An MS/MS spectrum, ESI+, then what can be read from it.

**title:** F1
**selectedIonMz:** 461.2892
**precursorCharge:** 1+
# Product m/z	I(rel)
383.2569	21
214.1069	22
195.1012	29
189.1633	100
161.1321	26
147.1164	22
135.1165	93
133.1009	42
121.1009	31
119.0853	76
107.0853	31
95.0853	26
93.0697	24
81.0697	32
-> Tentative composition C27H41O6+. Estimated probability 0.81. RT 5.9 min.
Peak formulas, by exact mass: 81.0697 C6H9+ | 93.0697 C7H9+ | 95.0853 C7H11+ | 107.0853 C8H11+ | 119.0853 C9H11+ | 121.1009 C9H13+ | 133.1009 C10H13+ | 135.1165 C10H15+ | 147.1164 C11H15+ | 161.1321 C12H17+ | 189.1633 C14H21+ | 195.1012 C11H15O3+ | 383.2569 C25H35O3+ (C2H6O3 lost)

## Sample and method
Species: Alternaria
MS platform: Q Exactive
Study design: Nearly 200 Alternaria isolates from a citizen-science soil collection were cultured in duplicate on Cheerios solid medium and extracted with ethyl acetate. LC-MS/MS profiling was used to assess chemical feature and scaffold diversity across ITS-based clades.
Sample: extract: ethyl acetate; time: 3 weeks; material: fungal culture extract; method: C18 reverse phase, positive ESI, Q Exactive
Study: Chemical and Genetic Fungal Diversity
Keywords: LCMS, ALTERNARIA
